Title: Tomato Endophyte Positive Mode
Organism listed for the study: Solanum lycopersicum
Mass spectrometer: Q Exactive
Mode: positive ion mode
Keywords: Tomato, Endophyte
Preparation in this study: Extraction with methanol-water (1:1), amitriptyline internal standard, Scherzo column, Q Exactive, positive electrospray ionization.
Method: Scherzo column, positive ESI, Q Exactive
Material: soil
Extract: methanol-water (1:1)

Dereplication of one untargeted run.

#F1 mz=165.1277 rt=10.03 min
81.0701:385[C6H9+ loss of C5H8O] 91.0543:206[C7H7+ loss of C4H10O] 93.0700:216[C7H9+ loss of C4H8O] 95.0493:201[C6H7O+ loss of C5H10] 105.0700:395[C8H9+ loss of C3H8O] 107.0857:180[C8H11+ loss of C3H6O] 119.0857:340[C9H11+ loss of C2H6O] 121.1013:401[C9H13+ loss of C2H4O] 147.1170:839[C11H15+ loss of H2O] 165.1277:999[precursor]
Result: Composition C11H17O+; not identified further. Class: Organooxygen compounds. Confidence 1.00.

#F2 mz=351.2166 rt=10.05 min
81.0701:210[C6H9+] 109.0649:103[C7H9O+] 111.0442:141[C6H7O2+] 137.0599:999[C8H9O2+] 203.1799:73[C15H23+] 231.1746:104[C16H23O+] 249.1850:105[C16H25O2+] 277.1798:328[C17H25O3+ loss of C3H6O2] 295.1901:99[C17H27O4+ loss of C3H4O] 351.2150:395[precursor]
Result: Composition C20H31O5+; not identified further. Confidence 0.99.

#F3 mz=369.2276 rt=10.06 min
81.0701:155[C6H9+] 111.0442:173[C6H7O2+] 137.0599:999[C8H9O2+] 161.0964:79[C11H13O+] 203.1799:88[C15H23+] 231.1747:132[C16H23O+] 249.1851:129[C16H25O2+] 277.1798:678[C17H25O3+ loss of C3H8O3] 295.1902:161[C17H27O4+ loss of C3H6O2] 351.2170:85[C20H31O5+ loss of H2O]
Result: Composition C20H33O6+; not identified further. Confidence 0.92.

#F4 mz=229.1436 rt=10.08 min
81.0702:146[C6H9+] 83.0858:80[C6H11+] 91.0543:101[C7H7+] 95.0858:100[C7H11+] 109.1013:999[C8H13+] 119.0858:131[C9H11+] 147.1167:65[C11H15+ loss of CH6O4] 155.1070:87[C9H15O2+ loss of C3H6O2] 173.1177:250[C9H17O3+ loss of C3H4O] 229.1432:330[precursor]
Result: C12H21O4+; most likely C12H20O4 as [M+H]+. No structure assigned. Confidence 0.90.

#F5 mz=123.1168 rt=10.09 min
79.0182:21 79.0545:130[C6H7+ loss of C3H8] 81.0338:24 81.0701:999[C6H9+ loss of C3H6] 95.0492:22 95.0856:111[C7H11+ loss of C2H4] 123.1169:244[precursor]
Result: Composition C9H15+; not identified further. Confidence 1.00.

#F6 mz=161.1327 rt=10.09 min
79.0545:103[C6H7+ loss of C6H10] 81.0701:152[C6H9+ loss of C6H8] 91.0544:335[C7H7+ loss of C5H10] 93.0701:128[C7H9+ loss of C5H8] 105.0700:626[C8H9+ loss of C4H8] 117.0700:89[C9H9+ loss of C3H8] 119.0857:845[C9H11+ loss of C3H6] 133.1014:603[C10H13+ loss of C2H4] 143.0493:104 161.1328:999[precursor]
Result: Composition C12H17+; not identified further. Confidence 0.99.

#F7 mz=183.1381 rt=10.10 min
81.0701:999[C6H9+] 93.0699:202[C7H9+ loss of C4H10O2] 95.0857:306[C7H11+ loss of C4H8O2] 105.0700:330[C8H9+ loss of C3H10O2] 107.0856:208[C8H11+ loss of C3H8O2] 119.0856:365[C9H11+ loss of C2H8O2] 121.1013:465[C9H13+ loss of C2H6O2] 123.1169:790[C9H15+ loss of C2H4O2] 147.1170:812[C11H15+ loss of 2 H2O] 165.1278:499[C11H17O+ loss of H2O]
Result: Composition C11H19O2+; not identified further. Confidence 1.00.

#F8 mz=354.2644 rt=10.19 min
79.0545:107[C6H7+] 81.0701:170[C6H9+] 93.0700:154[C7H9+] 210.1494:143[C12H20NO2+] 228.1599:151[C12H22NO3+] 238.1806:163[C14H24NO2+] 275.2002:118[C18H27O2+ loss of C2H9NO2] 318.2429:175[C20H32NO2+ loss of 2 H2O] 336.2534:999[C20H34NO3+ loss of H2O] 354.2659:228[precursor]
Result: C20H36NO4+; most likely C20H35NO4 as [M+H]+. No structure assigned. Confidence 0.84.
